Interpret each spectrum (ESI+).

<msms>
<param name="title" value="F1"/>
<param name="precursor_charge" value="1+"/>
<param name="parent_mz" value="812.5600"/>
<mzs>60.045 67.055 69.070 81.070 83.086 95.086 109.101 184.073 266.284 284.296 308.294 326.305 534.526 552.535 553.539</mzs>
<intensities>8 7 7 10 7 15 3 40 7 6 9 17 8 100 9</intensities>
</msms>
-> C41H83NO12P+; most likely C41H82NO12P as [M+H]+. No structure assigned. Likely class: Sphingolipids. RT = 7.7 min

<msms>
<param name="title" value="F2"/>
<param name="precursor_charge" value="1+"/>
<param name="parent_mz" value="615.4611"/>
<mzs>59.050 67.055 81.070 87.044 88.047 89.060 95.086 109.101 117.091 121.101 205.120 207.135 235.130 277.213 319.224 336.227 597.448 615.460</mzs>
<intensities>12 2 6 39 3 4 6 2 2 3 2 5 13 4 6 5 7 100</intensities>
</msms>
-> C36H64NaO6+; most likely C36H64O6 as [M+Na]+. No structure assigned. RT = 5.7 min

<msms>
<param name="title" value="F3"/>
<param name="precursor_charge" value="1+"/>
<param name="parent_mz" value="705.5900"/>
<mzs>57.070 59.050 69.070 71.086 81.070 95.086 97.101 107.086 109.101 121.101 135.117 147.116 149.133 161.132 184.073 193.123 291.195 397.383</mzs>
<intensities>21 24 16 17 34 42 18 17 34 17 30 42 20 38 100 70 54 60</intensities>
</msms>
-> Lipid: SM 34:0;O2 (C39H81N2O6P, [M+H]+). Only the total of carbons and double bonds is known. RT = 6.3 min

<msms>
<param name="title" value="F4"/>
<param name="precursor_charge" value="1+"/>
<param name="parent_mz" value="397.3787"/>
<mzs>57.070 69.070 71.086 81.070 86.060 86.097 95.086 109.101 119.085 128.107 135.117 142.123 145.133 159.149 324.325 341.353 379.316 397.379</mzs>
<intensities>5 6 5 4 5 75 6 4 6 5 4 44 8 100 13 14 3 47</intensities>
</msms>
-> C24H49N2O2+; most likely C24H48N2O2 as [M+H]+. No structure assigned. RT = 5.6 min.
Ranked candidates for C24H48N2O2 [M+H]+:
- CCCCCCCCCCCCCCCC(=O)NCCCCCNC(=O)CC (in silico) 0.13
- other 0.87

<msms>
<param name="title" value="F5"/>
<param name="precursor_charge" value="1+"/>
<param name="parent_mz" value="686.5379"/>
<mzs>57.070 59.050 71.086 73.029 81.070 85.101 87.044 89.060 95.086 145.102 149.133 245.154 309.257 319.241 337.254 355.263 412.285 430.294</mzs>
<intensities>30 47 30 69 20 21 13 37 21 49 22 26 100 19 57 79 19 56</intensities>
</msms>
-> C42H72NO6+; most likely C42H71NO6 as [M+H]+. No structure assigned. Likely class: Steroids and steroid derivatives. RT = 6.8 min.
Ranked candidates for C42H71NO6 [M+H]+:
- CCCCCCCCCCCCCCCC(=O)OC1CCC2(C)C(CCC3C2CC(=O)C2(C)C(C(C)CCC(=O)NCC(=O)O)CCC32)C1 (in silico) 0.17
- other 0.83

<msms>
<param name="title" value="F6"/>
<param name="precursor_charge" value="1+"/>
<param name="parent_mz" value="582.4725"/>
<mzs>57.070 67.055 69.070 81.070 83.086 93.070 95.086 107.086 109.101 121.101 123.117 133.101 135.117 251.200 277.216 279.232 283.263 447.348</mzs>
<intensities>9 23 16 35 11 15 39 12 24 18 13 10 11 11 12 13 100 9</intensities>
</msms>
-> C34H64NO6+; most likely C34H60O6 as [M+NH4]+. No structure assigned. RT = 5.8 min

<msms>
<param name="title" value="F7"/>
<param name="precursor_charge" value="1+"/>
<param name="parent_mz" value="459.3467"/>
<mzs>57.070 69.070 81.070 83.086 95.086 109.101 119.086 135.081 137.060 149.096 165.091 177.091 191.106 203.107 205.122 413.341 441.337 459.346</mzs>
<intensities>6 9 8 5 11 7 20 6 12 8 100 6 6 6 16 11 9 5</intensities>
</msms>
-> Composition C29H47O4+; not identified further. RT = 5.8 min

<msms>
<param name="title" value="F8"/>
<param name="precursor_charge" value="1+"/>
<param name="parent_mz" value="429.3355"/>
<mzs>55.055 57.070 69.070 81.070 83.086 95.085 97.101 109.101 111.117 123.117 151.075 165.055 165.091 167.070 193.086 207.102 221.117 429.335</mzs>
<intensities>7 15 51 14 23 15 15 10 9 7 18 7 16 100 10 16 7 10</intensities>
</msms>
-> Composition C28H45O3+; not identified further. RT = 5.8 min

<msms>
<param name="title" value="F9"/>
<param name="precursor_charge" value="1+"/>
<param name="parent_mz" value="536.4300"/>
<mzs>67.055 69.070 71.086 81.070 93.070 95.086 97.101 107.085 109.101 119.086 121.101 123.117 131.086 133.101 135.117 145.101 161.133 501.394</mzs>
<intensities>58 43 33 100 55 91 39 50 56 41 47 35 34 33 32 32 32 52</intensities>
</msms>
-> Precursor ion composition C32H58NO5+; no structure assigned. RT = 5.7 min

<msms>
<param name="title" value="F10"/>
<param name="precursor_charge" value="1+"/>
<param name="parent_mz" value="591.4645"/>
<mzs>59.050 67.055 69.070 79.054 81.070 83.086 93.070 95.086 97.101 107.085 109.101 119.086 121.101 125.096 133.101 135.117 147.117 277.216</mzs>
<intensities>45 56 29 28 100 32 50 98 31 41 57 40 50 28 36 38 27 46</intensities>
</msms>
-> Composition C36H63O6+; not identified further. RT = 5.7 min

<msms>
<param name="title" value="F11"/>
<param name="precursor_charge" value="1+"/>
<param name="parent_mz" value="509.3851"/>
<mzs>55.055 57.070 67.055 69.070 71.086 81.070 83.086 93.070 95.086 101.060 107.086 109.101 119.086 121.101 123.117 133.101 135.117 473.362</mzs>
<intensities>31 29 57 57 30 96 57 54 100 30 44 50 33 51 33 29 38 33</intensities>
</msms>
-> C30H53O6+; most likely C30H52O6 as [M+H]+. No structure assigned. RT = 5.6 min

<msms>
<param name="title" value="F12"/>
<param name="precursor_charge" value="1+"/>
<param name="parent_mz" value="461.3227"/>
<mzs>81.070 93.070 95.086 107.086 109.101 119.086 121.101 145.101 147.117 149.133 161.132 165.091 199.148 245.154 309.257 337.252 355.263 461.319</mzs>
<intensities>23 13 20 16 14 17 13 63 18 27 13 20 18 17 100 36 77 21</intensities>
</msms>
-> C28H45O5+; most likely C28H44O5 as [M+H]+. No structure assigned. Likely class: Steroids and steroid derivatives. RT = 5.5 min.
Ranked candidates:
- CC(CCC(=O)OCCOCCO)C1CCC2C3CCC4CC(O)CCC4(C)C3CC(=O)C12C as [M+H-H2O]+ (in silico) 0.12
- CCOC(=O)C1CCC2(C)C(CCC3C2CC(=O)C2(C)C(C(C)CCC(=O)OC)CCC32)C1 as [M+H]+ 0.10
- CC(CCC(=O)OCC=CCO)C1CCC2C3CCC4CC(O)CCC4(C)C3CC(=O)C12C as [M+H]+ 0.09
- CCOC(=O)CCC(C)C1CCC2C3CCC4CC(OC(C)=O)CCC4(C)C3CC(=O)C12C as [M+H]+ 0.03
- other 0.66

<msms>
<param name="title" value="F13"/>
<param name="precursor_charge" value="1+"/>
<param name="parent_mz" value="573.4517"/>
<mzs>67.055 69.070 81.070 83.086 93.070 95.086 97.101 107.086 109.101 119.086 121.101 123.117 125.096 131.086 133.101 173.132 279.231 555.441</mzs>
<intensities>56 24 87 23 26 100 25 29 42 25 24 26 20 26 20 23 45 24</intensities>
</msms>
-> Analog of 4,5,9,9,13,20,20-heptamethyl-24-oxahexacyclo[17.3.2.0<1,18>.0<4,17>.0<5,14>.0< 8,13>]tetracos-10-yl acetate (CC(=O)OC1CCC2(C)C(CCC3(C)C2CCC2C4C5OCC4(CCC5(C)C)CCC23C)C1(C)C); mass difference +88.0524, +C4H8O2. That gives C36H60O5 ([M+H]+). The link is tentative. RT = 5.9 min

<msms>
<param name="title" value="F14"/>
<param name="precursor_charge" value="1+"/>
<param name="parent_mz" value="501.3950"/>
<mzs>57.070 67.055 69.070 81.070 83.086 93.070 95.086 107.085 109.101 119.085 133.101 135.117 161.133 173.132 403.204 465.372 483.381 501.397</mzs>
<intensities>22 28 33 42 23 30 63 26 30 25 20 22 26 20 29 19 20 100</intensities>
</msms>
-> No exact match. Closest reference: Panaxatriol, CC1(C)CCCC(C)(C2CCC3(C)C2C(O)CC2C4(C)CCC(O)C(C)(C)C4C(O)CC23C)O1 ([M+H-H2O]+ 459.3833), shifted by +42.0106 (+C2H2O). Ion formula C32H53O4+. The link is tentative. May be an in-source fragment of F9. RT = 5.8 min

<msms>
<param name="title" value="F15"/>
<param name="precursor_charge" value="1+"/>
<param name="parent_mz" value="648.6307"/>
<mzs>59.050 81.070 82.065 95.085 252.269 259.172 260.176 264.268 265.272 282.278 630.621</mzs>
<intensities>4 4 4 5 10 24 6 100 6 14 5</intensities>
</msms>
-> Fragments are those of a ceramide. Mass fits Cer 18:1;O2/24:1, C42H81NO3, as [M+H]+. RT = 6.6 min

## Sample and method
MS platform: Q Exactive
Sample metadata: run type: blank; method: C18 positive ESI, Q Exactive
Study: Amerindians UrbanizationGradient
Repository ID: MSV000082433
